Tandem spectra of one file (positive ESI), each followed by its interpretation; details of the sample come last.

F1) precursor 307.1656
307.1655 -- 100 C16H23N2O4+ precursor, 261.1600 -- 29 C15H21N2O2+ (CH2O2 lost), 128.1072 -- 1 C7H14NO+, 84.0810 -- 2 C5H10N+
Assignment: Ion formula C16H23N2O4+; adduct and structure open. (p = 0.99). CE 30.

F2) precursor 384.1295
323.0767 -- 4 C15H15O8+ (C2H7NO lost), 208.0972 -- 14 C11H14NO3+, 147.0443 -- 100 C9H7O2+
Assignment: Ion formula C17H22NO9+; adduct and structure open. Likely class: Organooxygen compounds. (p = 0.96). CE 25.

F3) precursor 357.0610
210.0075 -- 20 C6H12NOS3+, 178.0354 -- 10 C6H12NOS2+, 162.0218 -- 95 C5H8NO3S+, 136.0789 -- 11 C5H14NOS+, 130.0497 -- 100 C5H8NO3+, 119.0524 -- 4 C5H11OS+, 114.0371 -- 9 C5H8NS+, 99.0677 -- 11, 98.0599 -- 5 C5H8NO+, 84.0442 -- 8 C4H6NO+, 72.0806 -- 5 C4H10N+
Assignment: Likely formula C11H20N2O5S3 ([M+H]+, ion C11H21N2O5S3+). Likely class: Carboxylic acids and derivatives. (p = 0.91). CE 25.

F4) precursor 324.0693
199.0216 -- 6 C6H8NaO6+, 190.0723 -- 4 C7H12NO5+, 189.0694 -- 5, 148.0582 -- 5, 148.0370 -- 100 C6H7NNaO2+, 147.0552 -- 4
Assignment: Likely formula C12H15NO8 ([M+Na]+, ion C12H15NNaO8+). (p = 0.94). CE 20.

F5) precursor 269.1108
269.1117 -- 100 C10H18N2NaO5+ precursor, 252.0982 -- 8, 252.0844 -- 9 C10H15NNaO5+ (NH3 lost), 251.1022 -- 5, 241.0483 -- 4, 227.0488 -- 6, 227.0231 -- 8, 224.0895 -- 8 C9H15NNaO4+ (CH3NO lost), 223.1078 -- 4, 213.1275 -- 5, 205.0970 -- 5, 187.0869 -- 4, 170.0426 -- 30 C5H9NNaO4+ (C5H9NO lost), 164.0709 -- 16 C9H10NO2+, 156.0269 -- 86 C4H7NNaO4+, 154.0841 -- 23 C6H13NNaO2+, 130.0975 -- 4, 114.0663 -- 5, 109.0287 -- 11 C6H5O2+, 84.0809 -- 4 C5H10N+, 81.0336 -- 4 C5H5O+, 70.0652 -- 8 C4H8N+
Assignment: Likely formula C10H18N2O5 ([M+Na]+, ion C10H18N2NaO5+). (p = 0.97). CE 25.

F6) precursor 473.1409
169.0610 -- 100 C7H9N2O3+, 125.0712 -- 25 C6H9N2O+, 123.0555 -- 10 C6H7N2O+, 97.0763 -- 6 C5H9N2+
Assignment: C19H25N2O12+ fits the precursor and fragments; [M+H]+ of C19H24N2O12. Structure not assigned. CE 40.

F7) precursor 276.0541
276.0537 -- 6 C10H14NO6S+ precursor, 234.0435 -- 13 C8H12NO5S+ (C2H2O lost), 217.0169 -- 30 C8H9O5S+ (C2H5NO lost), 196.0972 -- 33 C10H14NO3+ (SO3 lost), 154.0866 -- 34 C8H12NO2+, 137.0600 -- 100 C8H9O2+, 85.0287 -- 6 C4H5O2+
Assignment: Ion formula C10H14NO6S+; adduct and structure open. Likely class: Organic sulfuric acids and derivatives. (p = 1.00). CE 25.

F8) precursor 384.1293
384.1289 -- 100 C17H22NO9+ precursor, 323.0764 -- 36 C15H15O8+ (C2H7NO lost), 208.0970 -- 20 C11H14NO3+, 147.0443 -- 74 C9H7O2+
Assignment: Ion formula C17H22NO9+; adduct and structure open. Likely class: Organooxygen compounds. (p = 0.96). CE 15.

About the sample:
Study organism: Homo sapiens
Study: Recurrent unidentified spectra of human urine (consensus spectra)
